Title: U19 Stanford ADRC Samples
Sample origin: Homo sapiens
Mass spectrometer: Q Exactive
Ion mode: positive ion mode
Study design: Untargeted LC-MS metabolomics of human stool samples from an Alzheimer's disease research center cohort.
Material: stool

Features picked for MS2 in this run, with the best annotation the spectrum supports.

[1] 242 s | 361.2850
67.0546/300 [C5H7+]
69.0702/146 [C5H9+]
72.0811/832 [C4H10N+]
81.0701/353 [C6H9+]
90.9767/321
93.0699/128 [C7H9+]
95.0856/204 [C7H11+]
109.1013/232 [C8H13+]
123.0806/176 [C8H11O+]
123.1169/124 [C9H15+]
137.0965/147 [C9H13O+]
147.0808/186 [C10H11O+]
151.0756/275 [C9H11O2+]
158.9642/173
163.0755/277 [C10H11O2+]
165.0913/381 [C10H13O2+]
245.1900/181 [C17H25O+]
255.1741/161
273.1848/174 [C18H25O2+ (loss of C4H12N2)]
290.2112/163 [C18H28NO2+ (loss of C4H9N)]
344.2581/527 [C22H34NO2+ (loss of NH3)]
361.2849/999 [C22H37N2O2+ precursor]
Assignment: Ion formula C22H37N2O2+; adduct and structure open. (p = 0.99)

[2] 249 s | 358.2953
58.0657/180 [C3H8N+]
81.0703/200 [C6H9+]
93.0700/136 [C7H9+]
95.0857/270 [C7H11+]
97.0650/140 [C6H9O+]
97.1014/136 [C7H13+]
104.0707/234 [C4H10NO2+]
105.0338/149 [C7H5O+]
109.1015/210 [C8H13+]
111.0805/133 [C7H11O+]
121.1013/166 [C9H13+]
123.0805/143 [C8H11O+]
149.1331/123 [C11H17+]
163.0755/338 [C10H11O2+]
163.1120/206 [C11H15O+]
191.1071/166 [C12H15O2+]
261.1857/219
289.1802/264
305.1753/142
307.1910/190
340.2841/446 [C20H38NO3+ (loss of H2O)]
358.2957/999 [C20H40NO4+ precursor]
Assignment: Tentative composition C20H40NO4+. (p = 0.83)

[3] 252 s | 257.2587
79.0545/43 [C6H7+]
81.0701/80 [C6H9+]
83.0857/44 [C6H11+]
85.0650/45 [C5H9O+]
95.0857/91 [C7H11+]
97.0648/83 [C6H9O+]
107.0857/51 [C8H11+]
109.0647/45 [C7H9O+]
109.1014/117 [C8H13+]
121.1013/69 [C9H13+]
123.0807/45 [C8H11O+]
134.0971/47
135.1170/72 [C10H15+]
163.0756/41
175.9236/48
193.1595/43
221.1534/75
223.1693/58
239.1637/50
240.2323/999 [C15H30NO+ (loss of NH3)]
241.2358/193
257.2588/80 [C15H33N2O+ precursor]
Assignment: Ion C15H33N2O+, likely [M+H]+ of C15H32N2O; structure open. (p = 0.87).
Possible structures for C15H32N2O [M+H]+ (probability): 21% N-(3-aminopropyl)dodecanamide, CCCCCCCCCCCC(=O)NCCCN; 79% not listed

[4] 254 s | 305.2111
90.9767/233
95.0857/42 [C7H11+]
149.0963/999 [C10H13O+]
150.0995/118
180.1022/97
199.1702/35
Assignment: Ion C19H29O3+, likely [M+H]+ of C19H28O3; structure open. (p = 0.95).
Possible structures for C19H28O3 [M+H]+ (probability): 15% Cc1cc(C)c2c(c1C)OC(C)(CCCC(C)C(=O)O)CC2 (in silico); 85% not listed

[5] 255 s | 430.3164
60.0812/133 [C3H10N+]
85.0285/999 [C4H5O2+]
90.9766/340
95.0857/148 [C7H11+]
105.0701/103 [C8H9+]
109.1014/94 [C8H13+]
119.0859/82 [C9H11+]
125.0963/185 [C8H13O+]
127.1120/99 [C8H15O+]
131.0861/86 [C10H11+]
135.1167/81 [C10H15+]
137.0461/154
139.0757/84 [C8H11O2+]
149.1328/90 [C11H17+]
158.9643/131
159.1171/85 [C12H15+]
165.0914/90 [C10H13O2+]
205.1957/87 [C15H25+]
226.9516/208
287.2219/226 [C16H31O4+]
331.0702/110
430.3159/622 [C23H44NO6+ precursor]
Assignment: acylcarnitine; CAR 16:1;O2; C23H43NO6; [M+H]+. The places of the oxygens and of any double bond are not determined.

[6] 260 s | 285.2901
57.0705/85 [C4H9+]
69.0704/79 [C5H9+]
71.0495/89 [C4H7O+]
81.0702/112 [C6H9+]
86.0966/780 [C5H12N+]
95.0856/98 [C7H11+]
97.0650/67 [C6H9O+]
103.1231/98 [C5H15N2+]
109.1016/157 [C8H13+]
113.0601/180
121.1016/124 [C9H13+]
123.0809/69 [C8H11O+]
123.1171/107 [C9H15+]
131.0860/80
135.1174/120 [C10H15+]
147.1173/66 [C11H15+]
203.1795/80
240.2323/454 [C15H30NO+ (loss of C2H7N)]
251.1656/76
251.2005/71
268.2643/260 [C17H34NO+ (loss of NH3)]
285.2902/999 [C17H37N2O+ precursor]
Assignment: Ion C17H37N2O+, likely [M+H]+ of C17H36N2O; structure open. (p = 0.84).
Possible structures for C17H36N2O [M+H]+ (probability): 13% N-(5-aminopentyl)dodecanamide, CCCCCCCCCCCC(=O)NCCCCCN (in silico); 4% N-(3-aminopropyl)tetradecanamide, CCCCCCCCCCCCCC(=O)NCCCN; 83% not listed

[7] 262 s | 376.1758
90.9767/115
91.8915/62
95.0856/89 [C7H11+]
97.0649/43 [C6H9O+]
99.0441/56 [C5H7O2+]
101.0423/47
105.0337/109 [C7H5O+]
118.0689/44
135.1171/46 [C10H15+]
136.0796/56
137.0967/43 [C9H13O+]
149.0600/999 [C9H9O2+]
150.0634/91
155.1069/103 [C9H15O2+]
167.1070/193 [C10H15O2+]
183.1019/53 [C10H15O3+]
185.1177/60 [C10H17O3+]
193.0501/563 [C10H9O4+]
195.1022/103 [C11H15O3+]
211.0944/78
213.1127/145 [C11H17O4+]
358.2418/110
Assignment: Ion formula C20H26NO6+; adduct and structure open. (p = 0.92)

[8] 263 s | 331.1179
67.0546/122 [C5H7+]
69.0703/97 [C5H9+]
81.0701/177 [C6H9+]
83.0857/101 [C6H11+]
93.0700/163 [C7H9+]
95.0856/198 [C7H11+]
97.1014/178 [C7H13+]
105.0338/86 [C7H5O+]
107.0857/157 [C8H11+]
109.1014/101 [C8H13+]
121.0287/210 [C7H5O2+]
121.1015/294 [C9H13+]
125.0965/262 [C8H13O+]
135.1172/230 [C10H15+]
149.0600/999 [C9H9O2+]
149.0965/102 [C10H13O+]
165.0549/512 [C9H9O3+]
171.1017/103
189.1127/201
277.2165/836
278.2195/141
295.2272/154
Assignment: Ion C18H19O6+, likely [M+H]+ of C18H18O6; structure open. (p = 0.91).
Possible structures for C18H18O6 [M+H]+ (probability): 15% O=C(OCCOCCOC(=O)c1ccc(O)cc1)c1ccccc1 (in silico); 3% O=C(OCCOCCOC(=O)c1ccccc1O)c1ccccc1 (in silico); 82% not listed

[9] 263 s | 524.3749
72.0811/72 [C4H10N+]
81.0701/166 [C6H9+]
93.0702/81 [C7H9+]
95.0859/131 [C7H11+]
99.0805/114 [C6H11O+]
107.0858/106 [C8H11+]
109.1014/119 [C8H13+]
120.0814/71 [C8H10N+]
121.0648/73 [C8H9O+]
125.0969/74 [C8H13O+]
133.1018/78 [C10H13+]
147.1171/82 [C11H15+]
149.0966/108 [C10H13O+]
153.0910/84 [C9H13O2+]
157.1014/73 [C12H13+]
165.0912/111 [C10H13O2+]
239.9582/69
247.1445/92
501.5009/71
506.3640/832 [C33H48NO3+ (loss of H2O)]
507.3673/205
524.3748/999 [C33H50NO4+ precursor]
Assignment: Tentative composition C33H50NO4+. (p = 0.59)

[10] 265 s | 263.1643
58.0656/32
81.0701/63 [C6H9+]
83.0857/52 [C6H11+]
93.0700/53 [C7H9+]
95.0856/52 [C7H11+]
96.9536/31
107.0492/39
107.8465/36
109.1015/49 [C8H13+]
111.0441/36
121.0651/347 [C8H9O+]
123.0806/50 [C8H11O+]
127.0759/82 [C7H11O2+]
128.9539/98
137.0965/32
138.0916/153
149.0963/999 [C10H13O+]
150.0996/149
182.0748/34
201.1281/67 [C14H17O+ (loss of C2H6O2)]
245.1535/123 [C16H21O2+ (loss of H2O)]
263.1630/54 [C16H23O3+ precursor]
Assignment: Ion formula C16H23O3+; adduct and structure open. (p = 1.00)

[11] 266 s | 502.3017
69.0702/259 [C5H9+]
87.0442/623 [C4H7O2+]
89.0598/138 [C4H9O2+]
97.0649/201 [C6H9O+]
97.1013/418 [C7H13+]
103.0391/318 [C4H7O3+]
109.0651/134 [C7H9O+]
111.1170/308 [C8H15+]
121.0651/198 [C8H9O+]
121.1013/205 [C9H13+]
131.0706/167 [C6H11O3+]
135.0807/362 [C9H11O+]
139.1121/815 [C9H15O+]
149.0963/136 [C10H13O+]
157.1225/999 [C9H17O2+]
177.0912/182 [C11H13O2+]
179.1071/159 [C11H15O2+]
183.1386/111 [C11H19O2+]
197.1177/417 [C11H17O3+]
265.1442/113 [C15H21O4+]
421.2584/316 [C24H37O6+ (loss of CH7NO3)]
467.2644/145 [C25H39O8+ (loss of H2O + NH3)]
Assignment: Ion C25H44NO9+, likely [M+NH4]+ of C25H40O9; structure open. (p = 0.93)

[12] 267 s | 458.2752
81.0701/178 [C6H9+]
85.0286/382 [C4H5O2+]
87.0442/498 [C4H7O2+]
91.8911/141
93.0703/128 [C7H9+]
97.0651/292 [C6H9O+]
97.1015/190 [C7H13+]
103.0391/141 [C4H7O3+]
109.1017/156 [C8H13+]
111.1172/278 [C8H15+]
121.1017/276 [C9H13+]
133.0654/127 [C9H9O+]
135.1173/138 [C10H15+]
139.1122/662 [C9H15O+]
149.0603/243 [C9H9O2+]
149.0966/133 [C10H13O+]
157.1226/999 [C9H17O2+]
158.1263/129
165.0912/166 [C10H13O2+]
221.1172/444 [C13H17O3+]
377.2332/401 [C22H33O5+ (loss of CH7NO3)]
423.2397/150 [C23H35O7+ (loss of H2O + NH3)]
Assignment: Ion formula C23H40NO8+; adduct and structure open. (p = 0.91)

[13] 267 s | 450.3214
76.0396/366 [C2H6NO2+]
81.0702/166 [C6H9+]
93.0702/124 [C7H9+]
95.0856/183 [C7H11+]
107.0858/140 [C8H11+]
109.1016/130 [C8H13+]
121.1016/119 [C9H13+]
133.1018/129 [C10H13+]
135.1175/147 [C10H15+]
147.1176/120 [C11H15+]
149.1329/141 [C11H17+]
158.0818/153 [C7H12NO3+]
161.1331/166 [C12H17+]
194.1186/138 [C11H16NO2+]
201.1649/141 [C15H21+]
215.1798/199 [C16H23+]
321.2574/277 [C24H33+]
322.2619/128
339.2681/337 [C24H35O+]
340.2726/143
414.3006/999 [C26H40NO3+ (loss of 2 H2O)]
415.3040/414
Assignment: [M+H]+ of C26H43NO5: Glycoursodeoxycholic acid, CC(CCC(=O)NCC(=O)O)C1CCC2C3C(O)CC4CC(O)CCC4(C)C3CCC12C, or an isomer much like it. Class: Steroids and steroid derivatives. (p = 0.97).
Possible structures for C26H43NO5 [M+H]+ (probability): 39% Glycoursodeoxycholic acid, CC(CCC(=O)NCC(=O)O)C1CCC2C3C(O)CC4CC(O)CCC4(C)C3CCC12C; 6% glycodeoxycholic acid, CC(CCC(=O)NCC(=O)O)C1CCC2C3CCC4CC(O)CCC4(C)C3CC(O)C12C; 5% Glycohyodeoxycholic acid, CC(CCC(=O)NCC(=O)O)C1CCC2C3CC(O)C4CC(O)CCC4(C)C3CCC12C; 50% not listed

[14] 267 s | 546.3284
69.0703/216 [C5H9+]
87.0442/999 [C4H7O2+]
89.0598/224 [C4H9O2+]
97.0650/144 [C6H9O+]
97.1013/217 [C7H13+]
103.0391/646 [C4H7O3+]
111.1171/288 [C8H15+]
121.0650/150 [C8H9O+]
121.1013/94 [C9H13+]
131.0706/897 [C6H11O3+]
133.0862/170 [C6H13O3+]
135.0807/241 [C9H11O+]
139.1122/506 [C9H15O+]
157.1225/337 [C9H17O2+]
165.0914/100 [C10H13O2+]
175.0968/123 [C8H15O4+]
177.0912/156 [C11H13O2+]
179.1072/141 [C11H15O2+]
180.1024/114 [C10H14NO2+]
183.1385/108 [C11H19O2+]
221.1175/92 [C13H17O3+]
241.1435/268 [C13H21O4+]
Assignment: Ion C27H48NO10+, likely [M+NH4]+ of C27H44O10; structure open. (p = 0.96)

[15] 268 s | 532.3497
69.0702/216 [C5H9+]
83.0857/88 [C6H11+]
87.0442/595 [C4H7O2+]
89.0598/207 [C4H9O2+]
103.0391/999 [C4H7O3+]
104.0425/49
121.0651/75 [C8H9O+]
131.0706/295 [C6H11O3+]
133.0651/144 [C9H9O+]
133.0861/154 [C6H13O3+]
135.0809/53 [C9H11O+]
147.0655/99 [C6H11O4+]
147.0807/181 [C10H11O+]
149.0965/42 [C10H13O+]
161.0964/201 [C11H13O+]
173.0965/51 [C12H13O+]
175.0968/118 [C8H15O4+]
175.1121/132 [C12H15O+]
187.1122/42 [C13H15O+]
219.1384/48 [C14H19O2+]
245.1905/60 [C17H25O+]
289.2161/196 [C19H29O2+]
Assignment: Ion C27H50NO9+, likely [M+NH4]+ of C27H46O9; structure open. Class: Benzene and substituted derivatives. (p = 0.92)

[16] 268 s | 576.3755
69.0702/145 [C5H9+]
83.0857/79 [C6H11+]
87.0442/552 [C4H7O2+]
89.0598/205 [C4H9O2+]
103.0391/999 [C4H7O3+]
104.0425/48
121.0651/57 [C8H9O+]
125.1327/42 [C9H17+]
131.0706/232 [C6H11O3+]
133.0650/106 [C9H9O+]
133.0862/131 [C6H13O3+]
135.0807/37
147.0655/103 [C6H11O4+]
147.0807/190 [C10H11O+]
161.0962/165 [C11H13O+]
165.0913/45 [C10H13O2+]
173.0964/45 [C12H13O+]
175.0968/127 [C8H15O4+]
175.1120/114 [C12H15O+]
191.1073/38
245.1904/72 [C17H25O+]
289.2164/139 [C19H29O2+]
Assignment: Ion C29H54NO10+, likely [M+NH4]+ of C29H50O10; structure open. (p = 0.93)

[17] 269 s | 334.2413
60.0449/267 [C2H6NO+]
70.0655/47 [C4H8N+]
88.0758/32
135.0477/55 [C5H11O2S+]
152.0742/186 [C5H14NO2S+]
200.2014/31
252.2324/270 [C16H30NO+ (loss of CH6O2S)]
253.2360/45
270.2430/999 [C16H32NO2+ (loss of CH4OS)]
271.2464/169
294.2406/58
316.2307/125 [C17H34NO2S+ (loss of H2O)]
334.2412/65 [C17H36NO3S+ precursor]
Assignment: Ion C17H36NO3S+, likely [M+H]+ of C17H35NO3S; structure open. (p = 0.95).
Possible structures for C17H35NO3S [M+H]+ (probability): 19% CCCCCCCCCCCC(=O)NC(CO)CCS(C)=O (in silico); 81% not listed

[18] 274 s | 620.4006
59.0496/50 [C3H7O+]
69.0702/176 [C5H9+]
87.0442/496 [C4H7O2+]
89.0598/216 [C4H9O2+]
91.8910/39
103.0391/999 [C4H7O3+]
121.0650/118 [C8H9O+]
131.0706/178 [C6H11O3+]
133.0649/145 [C9H9O+]
133.0863/113 [C6H13O3+]
147.0652/78 [C6H11O4+]
147.0809/160 [C10H11O+]
149.0963/51 [C10H13O+]
161.0963/50 [C11H13O+]
165.0912/56 [C10H13O2+]
173.0968/45 [C12H13O+]
175.0969/94 [C8H15O4+]
175.1120/79 [C12H15O+]
191.1066/45 [C12H15O2+]
219.1386/44 [C14H19O2+]
245.1899/62 [C17H25O+]
289.2162/86 [C19H29O2+]
Assignment: Ion C31H58NO11+, likely [M+NH4]+ of C31H54O11; structure open. (p = 0.91)

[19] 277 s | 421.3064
67.0546/163 [C5H7+]
69.0702/105 [C5H9+]
70.0655/116 [C4H8N+]
72.0811/207 [C4H10N+]
81.0701/166 [C6H9+]
95.0856/101 [C7H11+]
109.1014/97 [C8H13+]
114.0916/860 [C6H12NO+]
131.1182/379 [C6H15N2O+]
147.0807/167 [C10H11O+]
151.0757/105 [C9H11O2+]
163.0754/126 [C10H11O2+]
175.0756/138 [C11H11O2+]
175.1118/90 [C12H15O+]
227.1797/79 [C17H23+]
245.1902/138 [C17H25O+]
255.1746/177
273.1852/169 [C18H25O2+]
344.2587/197 [C22H34NO2+ (loss of C2H7NO2)]
361.2852/70 [C22H37N2O2+ (loss of C2H4O2)]
403.2957/999 [C24H39N2O3+ (loss of H2O)]
404.2991/280
Assignment: Ion C24H41N2O4+, likely [M+H]+ of C24H40N2O4; structure open. (p = 0.82)

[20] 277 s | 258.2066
57.0704/214 [C4H9+]
86.0966/999 [C5H12N+]
87.1000/62
95.0857/32
127.1121/56 [C8H15O+]
132.1022/674 [C6H14NO2+]
133.1057/52
212.2012/34 [C13H26NO+ (loss of CH2O2)]
Assignment: [M+H]+, C14H27NO3, C(=O)(O)C(CC(C)C)NC(=O)CCCCCCC, Leu-C8:0 [level 2] Regioisomers cannot be ruled out by MS2.
